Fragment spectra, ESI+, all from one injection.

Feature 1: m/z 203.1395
(86.0965 1.00) [C5H12N+]
(126.0917 0.33) [C7H12NO+ (loss of C2H7NO2)]
(125.1077 0.19) [C7H13N2+ (loss of C2H6O3)]
(84.0809 0.18) [C5H10N+]
(185.1289 0.13) [C9H17N2O2+ (loss of H2O)]
(143.1182 0.09) [C7H15N2O+ (loss of C2H4O2)]
(186.0765 0.07)
(158.1178 0.06) [C8H16NO2+ (loss of CH3NO)]
(87.0999 0.06)
(72.0447 0.04)
(114.0552 0.04)
(203.1393 0.04) [C9H19N2O3+ (precursor)]
(97.0285 0.03)
(70.0655 0.02)
(84.0445 0.02)
(130.0502 0.02)
(127.0949 0.02)
(142.0502 0.02)
Annotation: Ion formula C9H19N2O3+; adduct and structure open. Estimated probability 0.99. Elutes at 24 s.

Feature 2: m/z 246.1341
(86.0966 1.00) [C5H12N+]
(200.1287 0.82) [C10H18NO3+ (loss of CH2O2)]
(84.0809 0.78) [C5H10N+]
(183.1133 0.58)
(72.0811 0.58) [C4H10N+]
(70.0655 0.54) [C4H8N+]
(228.1232 0.42) [C11H18NO4+ (loss of H2O)]
(229.1181 0.36)
(118.0864 0.36) [C5H12NO2+]
(84.0445 0.36) [C4H6NO+]
(246.1338 0.35) [C11H20NO5+ (precursor)]
(116.0708 0.30) [C5H10NO2+]
(130.0866 0.30) [C6H12NO2+]
(229.1550 0.26)
(228.1344 0.22)
(175.1445 0.19)
(182.1180 0.19) [C10H16NO2+ (loss of CH2O2 + H2O)]
(131.0581 0.17)
(130.1230 0.16) [C7H16NO+]
(99.0442 0.16) [C5H7O2+]
(129.1388 0.14)
(112.1123 0.13) [C7H14N+]
(154.0865 0.13) [C8H12NO2+ (loss of C3H8O3)]
(132.0659 0.13) [C5H10NO3+]
(129.1025 0.13)
(114.0552 0.13) [C5H8NO2+]
(186.1128 0.12) [C9H16NO3+ (loss of C2H4O2)]
(98.0966 0.12) [C6H12N+]
Annotation: Ion formula C11H20NO5+; adduct and structure open. Class: Carboxylic acids and derivatives. Estimated probability 0.95. Elutes at 25 s.

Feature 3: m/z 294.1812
(84.0809 1.00) [C5H10N+]
(276.1444 0.28)
(129.1025 0.27) [C6H13N2O+]
(294.1812 0.19) [C15H24N3O3+ (precursor)]
(86.0966 0.15) [C5H12N+]
(230.1389 0.13)
(258.1338 0.12)
(72.0811 0.12) [C4H10N+]
(120.0811 0.12) [C8H10N+]
(206.1179 0.11) [C12H16NO2+ (loss of C3H8N2O)]
(130.0866 0.08) [C6H12NO2+]
(147.1131 0.08) [C6H15N2O2+]
(210.1129 0.07) [C11H16NO3+ (loss of C4H8N2)]
(126.0553 0.07) [C6H8NO2+]
(121.0651 0.06) [C8H9O+]
(88.0394 0.06) [C3H6NO2+]
(138.0553 0.06) [C7H8NO2+]
(132.1023 0.06) [C6H14NO2+]
(277.1540 0.06) [C15H21N2O3+ (loss of NH3)]
(216.0655 0.05)
(85.0843 0.05)
(262.0712 0.05)
(147.0767 0.05) [C5H11N2O3+]
(136.0760 0.05) [C8H10NO+]
(70.0654 0.05) [C4H8N+]
(85.0398 0.05) [C3H5N2O+]
(165.0548 0.05) [C9H9O3+]
(277.1910 0.05)
Annotation: Likely formula C15H23N3O3 ([M+H]+, ion C15H24N3O3+). Estimated probability 0.93. Elutes at 26 s.
Chance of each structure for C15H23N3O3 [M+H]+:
  Lysylphenylalanine, NCCCCC(N)C(=O)NC(Cc1ccccc1)C(=O)O 47%
  phenylalanyllysine, NCCCCC(NC(=O)C(N)Cc1ccccc1)C(=O)O 11%
  something else 42%

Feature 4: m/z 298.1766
(298.1763 1.00) [C14H24N3O4+ (precursor)]
(211.1081 0.47) [C10H15N2O3+ (loss of C4H9NO)]
(84.0809 0.20) [C5H10N+]
(182.1292 0.17) [C9H16N3O+]
(228.1344 0.17) [C10H18N3O3+ (loss of C4H6O)]
(95.0604 0.16) [C5H7N2+]
(121.0651 0.09) [C8H9O+]
(86.0966 0.08) [C5H12N+]
(70.0655 0.07) [C4H8N+]
(239.1393 0.06) [C12H19N2O3+ (loss of C2H5NO)]
(130.0867 0.06) [C6H12NO2+]
(282.1335 0.06)
(280.1656 0.05) [C14H22N3O3+ (loss of H2O)]
(112.0872 0.05) [C5H10N3+]
(110.0714 0.05) [C5H8N3+]
(212.1116 0.04)
(116.0708 0.04) [C5H10NO2+]
(120.0811 0.04) [C8H10N+]
(156.0768 0.04) [C6H10N3O2+]
(72.0811 0.04) [C4H10N+]
(89.0598 0.03)
(87.0442 0.03) [C4H7O2+]
(60.0449 0.03) [C2H6NO+]
(136.0623 0.03)
(236.1282 0.03) [C13H18NO3+ (loss of CH6N2O)]
(176.1075 0.03) [C11H14NO+]
(172.0055 0.03)
(193.0976 0.03) [C10H13N2O2+]
Annotation: Likely formula C14H23N3O4 ([M+H]+, ion C14H24N3O4+). Estimated probability 0.76. Elutes at 27 s.

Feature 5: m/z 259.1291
(84.0810 1.00) [C5H10N+]
(126.0917 0.50) [C7H12NO+]
(86.0966 0.46) [C5H12N+]
(70.0655 0.27) [C4H8N+]
(215.1392 0.24) [C10H19N2O3+ (loss of CO2)]
(130.0866 0.21) [C6H12NO2+]
(72.0811 0.20) [C4H10N+]
(116.0709 0.20) [C5H10NO2+]
(144.1022 0.17) [C7H14NO2+]
(112.1123 0.15) [C7H14N+]
(110.0967 0.14) [C7H12N+]
(113.0348 0.13) [C4H5N2O2+]
(129.1025 0.11) [C6H13N2O+]
(58.0656 0.11) [C3H8N+]
(161.0924 0.10) [C6H13N2O3+ (loss of C5H6O2)]
(259.1288 0.10) [C11H19N2O5+ (precursor)]
(115.0868 0.09) [C5H11N2O+]
(128.0708 0.09) [C6H10NO2+]
(144.0658 0.09) [C6H10NO3+]
(157.1337 0.08) [C8H17N2O+]
(84.0445 0.08) [C4H6NO+]
(136.0761 0.07) [C8H10NO+]
(156.1023 0.07) [C8H14NO2+]
(169.1339 0.07) [C9H17N2O+ (loss of C2H2O4)]
(154.0867 0.07) [C8H12NO2+]
(147.1133 0.06) [C6H15N2O2+]
(128.1073 0.06) [C7H14NO+]
(130.0503 0.06) [C5H8NO3+]
Annotation: Likely formula C11H18N2O5 ([M+H]+, ion C11H19N2O5+). Class: Carboxylic acids and derivatives. Estimated probability 0.92. Elutes at 27 s.

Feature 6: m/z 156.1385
(86.0966 1.00) [C5H12N+ (loss of C4H6O)]
(156.1385 0.68) [C9H18NO+ (precursor)]
(69.0702 0.30) [C5H9+ (loss of C4H9NO)]
(110.0715 0.19)
(71.0494 0.18) [C4H7O+ (loss of C5H11N)]
(88.0758 0.18) [C4H10NO+ (loss of C5H8)]
(100.0758 0.17) [C5H10NO+ (loss of C4H8)]
(106.9921 0.16)
(125.0028 0.13)
(96.0445 0.06)
(111.0555 0.05)
(97.0077 0.05)
(87.0999 0.04)
(138.0554 0.03)
(95.0604 0.03)
(84.0809 0.03)
(78.9973 0.03)
(111.9686 0.02)
(112.0758 0.02)
Annotation: Ion formula C9H18NO+; adduct and structure open. Estimated probability 0.99. Elutes at 29 s.
Chance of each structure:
  N-pent-4-enylbutanamide, C=CCCCNC(=O)CCC as [M+H]+ 31%
  N-(4-hydroxypentyl)butanamide, CCCC(=O)NCCCC(C)O as [M+H-H2O]+ 8%
  something else 61%

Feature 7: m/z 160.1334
(160.1333 1.00) [C8H18NO2+ (precursor)]
(86.0966 0.45) [C5H12N+ (loss of C3H6O2)]
(142.1230 0.40) [C8H16NO+ (loss of H2O)]
(101.0599 0.39) [C5H9O2+ (loss of C3H9N)]
(60.0812 0.27) [C3H10N+]
(113.9639 0.19)
(55.0547 0.08) [C4H7+]
(143.1262 0.06)
(131.9746 0.05)
(86.0602 0.05) [C4H8NO+ (loss of C4H10O)]
(83.0493 0.04) [C5H7O+ (loss of C3H11NO)]
(87.0999 0.04)
(128.0709 0.04)
(72.9374 0.03)
(84.0809 0.02) [C5H10N+ (loss of C3H8O2)]
(69.0702 0.02) [C5H9+ (loss of C3H9NO2)]
(102.0632 0.02)
(141.9589 0.02)
(103.1231 0.02)
(100.0394 0.02)
(90.9477 0.01)
(70.0654 0.01)
(57.0340 0.01)
(59.0496 0.01)
(100.0758 0.01)
(126.0917 0.01)
(74.0603 0.01)
(72.0811 0.01)
Annotation: Ion formula C8H18NO2+; adduct and structure open. Estimated probability 1.00. Elutes at 29 s.

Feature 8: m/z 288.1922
(72.0811 1.00) [C4H10N+]
(171.1494 0.71) [C9H19N2O+]
(199.1447 0.28) [C10H19N2O2+ (loss of C3H7NO2)]
(84.0809 0.11) [C5H10N+]
(189.1238 0.11) [C8H17N2O3+ (loss of C5H9NO)]
(70.0655 0.07) [C4H8N+]
(86.0966 0.06) [C5H12N+]
(172.1528 0.05)
(173.1652 0.05) [C9H21N2O+]
(271.2018 0.04)
(73.0844 0.04)
(200.1483 0.04)
(116.0708 0.03)
(130.0867 0.03)
(129.1025 0.03)
(127.0393 0.03)
(288.1908 0.03) [C13H26N3O4+ (precursor)]
(227.1757 0.03)
(55.0547 0.03)
(100.0758 0.03)
(118.0865 0.02)
Annotation: Likely formula C13H25N3O4 ([M+H]+, ion C13H26N3O4+). Estimated probability 0.97. Elutes at 29 s.
Chance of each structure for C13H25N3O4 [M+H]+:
  Val-Val-Ala, CC(NC(=O)C(NC(=O)C(N)C(C)C)C(C)C)C(=O)O 27%
  Val-Ala-Val, CC(NC(=O)C(N)C(C)C)C(=O)NC(C(=O)O)C(C)C 7%
  something else 66%

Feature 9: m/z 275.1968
(275.1967 1.00) [C13H27N2O4+ (precursor)]
(138.0553 0.59) [C7H8NO2+]
(84.0809 0.37) [C5H10N+]
(173.1288 0.25) [C8H17N2O2+]
(130.0866 0.23) [C6H12NO2+]
(205.1550 0.16) [C9H21N2O3+ (loss of C4H6O)]
(257.1860 0.16) [C13H25N2O3+ (loss of H2O)]
(187.1445 0.15) [C9H19N2O2+ (loss of C4H8O2)]
(124.1124 0.13) [C8H14N+]
(86.0965 0.12) [C5H12N+]
(142.1230 0.12) [C8H16NO+]
(144.0658 0.11) [C6H10NO3+]
(126.0553 0.10) [C6H8NO2+]
(168.0657 0.10)
(186.0764 0.06)
(223.1442 0.06) [C12H19N2O2+ (loss of CH8O2)]
(116.0708 0.06) [C5H10NO2+]
(239.1755 0.06) [C13H23N2O2+ (loss of 2 H2O)]
(169.1337 0.06) [C9H17N2O+]
(70.0654 0.05) [C4H8N+]
(129.1024 0.05) [C6H13N2O+]
(201.1238 0.04) [C9H17N2O3+ (loss of C4H10O)]
(229.0642 0.04)
(112.0872 0.04)
(147.0919 0.04) [C9H11N2+]
(84.0445 0.03) [C4H6NO+]
(72.0811 0.03) [C4H10N+]
(98.0602 0.03) [C5H8NO+]
Annotation: Likely formula C13H26N2O4 ([M+H]+, ion C13H27N2O4+). Estimated probability 0.93. Elutes at 30 s.

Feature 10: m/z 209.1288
(209.1288 1.00) [C11H17N2O2+ (precursor)]
(121.0651 0.45) [C8H9O+ (loss of C3H8N2O)]
(164.0708 0.07) [C9H10NO2+ (loss of C2H7N)]
(146.0604 0.03) [C9H8NO+ (loss of C2H9NO)]
(186.0616 0.03)
(122.0683 0.02)
(120.0811 0.02) [C8H10N+ (loss of C3H7NO2)]
(110.0603 0.02)
(93.0700 0.01)
(86.0965 0.01)
(70.0655 0.01)
(192.1024 0.01)
(87.0441 0.01)
(192.0657 0.01)
(193.1338 0.01)
Annotation: Ion formula C11H17N2O2+; adduct and structure open. Estimated probability 0.93. Elutes at 30 s.

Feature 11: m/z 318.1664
(86.0965 1.00) [C5H12N+]
(143.1182 0.58) [C7H15N2O+]
(72.0811 0.37) [C4H10N+]
(185.1652 0.34) [C10H21N2O+]
(70.0654 0.30) [C4H8N+]
(148.0607 0.28) [C5H10NO4+]
(157.1337 0.28) [C8H17N2O+]
(84.0809 0.20) [C5H10N+]
(187.1080 0.16) [C8H15N2O3+]
(197.1289 0.14) [C10H17N2O2+]
(173.1289 0.14) [C8H17N2O2+]
(204.0981 0.12) [C7H14N3O4+]
(213.1600 0.11) [C11H21N2O2+]
(116.0707 0.11) [C5H10NO2+]
(84.0445 0.11) [C4H6NO+]
(171.1131 0.10) [C8H15N2O2+]
(102.0550 0.10) [C4H8NO2+]
(172.0058 0.09)
(219.1342 0.09) [C9H19N2O4+ (loss of C4H5NO2)]
(100.0757 0.09) [C5H10NO+]
(130.0501 0.07) [C5H8NO3+]
(173.0923 0.07) [C7H13N2O3+]
(75.0556 0.07) [C2H7N2O+]
(200.1399 0.07) [C9H18N3O2+]
(185.1291 0.07) [C9H17N2O2+]
(255.1344 0.06) [C12H19N2O4+ (loss of CH5NO2)]
(130.0867 0.06) [C6H12NO2+]
(196.1451 0.06) [C10H18N3O+]
Annotation: Likely formula C13H23N3O6 ([M+H]+, ion C13H24N3O6+). Class: Polypeptides. Estimated probability 0.97. Elutes at 31 s.

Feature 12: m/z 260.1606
(242.1500 1.00) [C11H20N3O3+ (loss of H2O)]
(197.1289 0.70) [C10H17N2O2+ (loss of CH5NO2)]
(86.0965 0.65) [C5H12N+]
(83.0605 0.39) [C4H7N2+]
(243.1341 0.37) [C11H19N2O4+ (loss of NH3)]
(84.0445 0.35) [C4H6NO+]
(132.1022 0.29) [C6H14NO2+]
(129.0661 0.23) [C5H9N2O2+]
(157.1337 0.21) [C8H17N2O+]
(196.1449 0.21) [C10H18N3O+ (loss of CH2O2 + H2O)]
(243.1534 0.12)
(126.0222 0.08)
(198.1324 0.08)
(101.0710 0.08) [C4H9N2O+]
(143.1182 0.07) [C7H15N2O+]
(107.0492 0.07) [C7H7O+]
(185.1289 0.05) [C9H17N2O2+ (loss of C2H5NO2)]
(244.1378 0.05)
(84.0809 0.05) [C5H10N+]
(225.1234 0.04)
(87.0999 0.03)
(144.1022 0.03)
(69.0702 0.03)
(169.1337 0.03)
(72.0811 0.03)
(260.1606 0.03) [C11H22N3O4+ (precursor)]
(130.0866 0.03)
(189.1238 0.03)
Annotation: Likely formula C11H21N3O4 ([M+H]+, ion C11H22N3O4+). Estimated probability 1.00. Elutes at 32 s.
Chance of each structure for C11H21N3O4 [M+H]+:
  Gln-Ile, CCC(C)C(NC(=O)C(N)CCC(N)=O)C(=O)O 10%
  Gln-Leu, CC(C)CC(NC(=O)C(N)CCC(N)=O)C(=O)O 6%
  something else 84%

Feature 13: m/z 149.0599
(103.0544 1.00) [C8H7+ (loss of CH2O2)]
(107.0493 0.55) [C7H7O+ (loss of C2H2O)]
(84.0446 0.45)
(79.0545 0.37) [C6H7+ (loss of C3H2O2)]
(102.0551 0.18)
(104.0530 0.17)
(56.0500 0.16)
(133.0322 0.12)
(130.0503 0.12)
(131.0495 0.10) [C9H7O+ (loss of H2O)]
(104.0577 0.09)
(128.0195 0.08)
(93.0700 0.08) [C7H9+ (loss of C2O2)]
(121.0651 0.06) [C8H9O+ (loss of CO)]
(108.0526 0.04)
(61.0111 0.04)
(85.0479 0.04)
(100.0245 0.04)
(140.0347 0.04)
(149.0599 0.04) [C9H9O2+ (precursor)]
(105.9632 0.04)
(94.0288 0.03)
(110.0089 0.03)
(105.0701 0.03)
(132.0657 0.02)
(91.0542 0.02)
Annotation: Likely formula C9H8O2 ([M+H]+, ion C9H9O2+). Estimated probability 0.99. Elutes at 32 s.

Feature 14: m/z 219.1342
(60.0449 1.00) [C2H6NO+]
(132.1022 0.82) [C6H14NO2+ (loss of C3H5NO2)]
(86.0965 0.58) [C5H12N+]
(173.1288 0.42) [C8H17N2O2+ (loss of CH2O2)]
(219.1340 0.15) [C9H19N2O4+ (precursor)]
(202.0173 0.11)
(175.0869 0.08)
(201.1238 0.08) [C9H17N2O3+ (loss of H2O)]
(87.0554 0.06) [C3H7N2O+]
(133.1055 0.05)
(174.1321 0.05)
(184.0067 0.04)
(87.0999 0.03)
(128.1073 0.03) [C7H14NO+ (loss of C2H5NO3)]
(174.0223 0.03)
(158.0602 0.03)
(160.0758 0.02)
Annotation: C9H18N2O4, seen as [M+H]+. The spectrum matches Serylleucine, CC(C)CC(NC(=O)C(N)CO)C(=O)O (MSI level 2). No standard was run, so an isomer is possible. Elutes at 33 s.

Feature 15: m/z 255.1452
(238.1188 1.00) [C11H16N3O3+ (loss of NH3)]
(195.1134 0.96) [C10H15N2O2+ (loss of CH4N2O)]
(70.0654 0.17) [C4H8N+]
(239.1226 0.12)
(196.1168 0.10)
(167.1182 0.08) [C9H15N2O+ (loss of C2H4N2O2)]
(84.0809 0.05) [C5H10N+]
(100.0758 0.04) [C5H10NO+]
(198.1131 0.04)
(197.1290 0.04)
(238.0713 0.04)
(142.0473 0.04)
(125.0713 0.03)
(209.0383 0.03)
(192.0660 0.03)
(126.0552 0.03)
(98.0601 0.03)
(255.1453 0.02) [C11H19N4O3+ (precursor)]
(89.0598 0.02)
(211.1057 0.02)
(239.1492 0.02)
(167.0276 0.02)
Annotation: Ion formula C11H19N4O3+; adduct and structure open. Estimated probability 0.96. Elutes at 33 s.

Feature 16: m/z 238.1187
(195.1134 1.00) [C10H15N2O2+ (loss of HNCO)]
(70.0655 0.27) [C4H8N+]
(167.1181 0.17) [C9H15N2O+ (loss of C2HNO2)]
(238.1188 0.15) [C11H16N3O3+ (precursor)]
(196.1168 0.12)
(125.0713 0.11) [C6H9N2O+]
(192.1024 0.10)
(98.0601 0.08) [C5H8NO+]
(84.0809 0.07) [C5H10N+]
(123.0555 0.07) [C6H7N2O+]
(136.0761 0.06) [C8H10NO+]
(89.0598 0.05)
(121.0650 0.05) [C8H9O+]
(192.0659 0.05) [C10H10NO3+ (loss of CH6N2)]
(146.0967 0.05) [C10H12N+ (loss of CH4N2O3)]
(174.0552 0.05) [C10H8NO2+ (loss of CH8N2O)]
(86.0966 0.05) [C5H12N+]
(114.0915 0.04) [C6H12NO+]
(146.0603 0.04)
(130.0867 0.03)
(94.0651 0.03)
(202.0503 0.03)
(220.0971 0.03)
(194.1293 0.03)
(72.0811 0.02)
(113.0710 0.02)
(110.0602 0.02)
(193.0694 0.02)
Annotation: Ion formula C11H16N3O3+; adduct and structure open. Estimated probability 0.91. Elutes at 34 s.

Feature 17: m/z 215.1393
(116.0708 1.00) [C5H10NO2+ (loss of C5H9NO)]
(72.0811 0.52) [C4H10N+ valine immonium]
(70.0654 0.11) [C4H8N+ pyrrolinium (proline/pyrrolidine immonium)]
(215.1392 0.10) [C10H19N2O3+ (precursor)]
(86.0965 0.09) [C5H12N+]
(117.0741 0.05)
(169.0610 0.04)
(55.0547 0.03) [C4H7+]
(102.0551 0.03)
(73.0844 0.02)
Annotation: C10H18N2O3, seen as [M+H]+. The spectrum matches Valylproline, CC(C)C(N)C(=O)N1CCCC1C(=O)O (MSI level 2). Elutes at 35 s.

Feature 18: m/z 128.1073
(84.0809 1.00) [C5H10N+ (loss of C2H4O)]
(86.0966 0.90) [C5H12N+ (loss of C2H2O)]
(128.1073 0.88) [C7H14NO+ (precursor)]
(100.0245 0.83)
(69.0702 0.71) [C5H9+ (loss of C2H5NO)]
(82.0653 0.58) [C5H8N+ (loss of C2H6O)]
(84.0446 0.53) [C4H6NO+ (loss of C3H8)]
(105.0035 0.46)
(86.9929 0.39)
(82.0140 0.31)
(110.0089 0.26)
(60.0448 0.26) [C2H6NO+ (loss of C5H8)]
(68.9825 0.19)
(97.0077 0.18)
(88.9527 0.18)
(72.0447 0.17) [C3H6NO+ (loss of C4H8)]
(118.0351 0.17)
(55.0547 0.15) [C4H7+ (loss of C3H7NO)]
(100.0757 0.13) [C5H10NO+ (loss of C2H4)]
(101.0252 0.11)
(86.0603 0.10) [C4H8NO+ (loss of C3H6)]
(86.9558 0.10)
(110.0601 0.08)
(83.0493 0.08) [C5H7O+ (loss of C2H7N)]
(110.0238 0.07)
(70.0654 0.07) [C4H8N+ (loss of C3H6O)]
(87.9935 0.07)
(70.0290 0.07) [C3H4NO+ (loss of C4H10)]
Annotation: Ion formula C7H14NO+; adduct and structure open. Estimated probability 0.99. Elutes at 35 s.

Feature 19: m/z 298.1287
(280.1181 1.00) [C14H18NO5+ (loss of H2O)]
(234.1126 0.96) [C13H16NO3+ (loss of CH2O2 + H2O)]
(262.1075 0.84) [C14H16NO4+ (loss of 2 H2O)]
(120.0811 0.42) [C8H10N+]
(121.0650 0.42) [C8H9O+]
(84.0809 0.37) [C5H10N+]
(206.0927 0.29)
(70.0655 0.20) [C4H8N+]
(216.1023 0.18) [C13H14NO2+ (loss of CH6O4)]
(132.0811 0.18) [C9H10N+]
(276.0757 0.16)
(131.0581 0.15)
(86.0966 0.15) [C5H12N+]
(130.0866 0.15) [C6H12NO2+]
(91.0542 0.15) [C7H7+]
(281.1222 0.15)
(235.1162 0.13)
(252.1232 0.12) [C13H18NO4+ (loss of CH2O2)]
(263.1114 0.12)
(229.1297 0.12)
(87.0442 0.12) [C4H7O2+]
(138.0917 0.11) [C8H12NO+]
(258.0653 0.11)
(166.0977 0.11)
(198.0919 0.11) [C13H12NO+]
(156.0815 0.10) [C11H10N+]
(74.0603 0.10) [C3H8NO+]
(130.0655 0.10) [C9H8N+]
Annotation: Likely formula C14H19NO6 ([M+H]+, ion C14H20NO6+). Estimated probability 0.91. Elutes at 36 s.
Chance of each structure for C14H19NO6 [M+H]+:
  O=C(O)C(Cc1ccccc1)NCC1(O)OCC(O)C1O 24%
  O=C(O)C(Cc1ccccc1)NCC(=O)C(O)C(O)CO 19%
  something else 57%

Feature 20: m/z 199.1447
(100.0757 1.00) [C5H10NO+ (loss of C5H9NO)]
(154.0864 0.14) [C8H12NO2+ (loss of C2H7N)]
(156.1020 0.11) [C8H14NO2+ (loss of C2H5N)]
(182.0815 0.07)
(101.0791 0.06)
(94.0652 0.03)
(86.0965 0.02)
Annotation: Ion formula C10H19N2O2+; adduct and structure open. Estimated probability 1.00. Elutes at 36 s.

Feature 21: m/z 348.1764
(201.1238 1.00) [C9H17N2O3+]
(86.0966 0.53) [C5H12N+]
(84.0809 0.16) [C5H10N+]
(229.1184 0.14) [C10H17N2O4+]
(120.0658 0.13) [C4H10NO3+]
(70.0655 0.11) [C4H8N+]
(202.1272 0.11)
(72.0811 0.11) [C4H10N+]
(134.0814 0.09) [C5H12NO3+]
(141.1027 0.08) [C7H13N2O+]
(74.0604 0.08) [C3H8NO+]
(143.1182 0.08) [C7H15N2O+]
(173.1289 0.08) [C8H17N2O2+]
(183.1133 0.08) [C9H15N2O2+]
(330.1666 0.06) [C14H24N3O6+ (loss of H2O)]
(156.1023 0.06) [C8H14NO2+]
(116.0708 0.06) [C5H10NO2+]
(105.0703 0.06) [C8H9+]
(203.1219 0.05)
(171.1130 0.05) [C8H15N2O2+]
(215.1393 0.04) [C10H19N2O3+]
(184.0974 0.04) [C9H14NO3+]
(110.0715 0.04) [C5H8N3+]
(100.0757 0.04) [C5H10NO+]
(158.1000 0.04)
(130.0865 0.04)
(138.0919 0.04)
(145.1339 0.04)
Annotation: Likely formula C14H25N3O7 ([M+H]+, ion C14H26N3O7+). Estimated probability 0.98. Elutes at 38 s.
Chance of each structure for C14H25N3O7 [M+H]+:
  Asp-Leu-Thr, CC(C)CC(NC(=O)C(N)CC(=O)O)C(=O)NC(C(=O)O)C(C)O 13%
  Asp-Ile-Thr, CCC(C)C(NC(=O)C(N)CC(=O)O)C(=O)NC(C(=O)O)C(C)O 7%
  something else 80%

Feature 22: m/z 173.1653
(156.1385 1.00) [C9H18NO+ (loss of NH3)]
(86.0966 0.48) [C5H12N+ (loss of C4H9NO)]
(173.1652 0.46) [C9H21N2O+ (precursor)]
(72.0811 0.35) [C4H10N+]
(157.1418 0.10)
(85.0649 0.06) [C5H9O+ (loss of C4H12N2)]
(114.0916 0.06) [C6H12NO+ (loss of C3H9N)]
(57.0704 0.05) [C4H9+]
(100.0758 0.04)
(103.1231 0.03)
(131.1183 0.03)
(71.0495 0.03)
(145.1339 0.02)
(87.1000 0.02)
(128.1073 0.02)
Annotation: Likely formula C9H20N2O ([M+H]+, ion C9H21N2O+). Estimated probability 0.97. Elutes at 39 s.

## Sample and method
Species: Homo sapiens
Acquired on: Q Exactive
Study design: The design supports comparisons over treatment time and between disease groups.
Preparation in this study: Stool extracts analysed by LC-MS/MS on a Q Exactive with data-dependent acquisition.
Clinical group: Crohn's disease
Time: week 2
Material: feces
Study: Untargeted Metabolomics Samples UCSD
Keywords: untargeted metabolomics, LCMS
Repository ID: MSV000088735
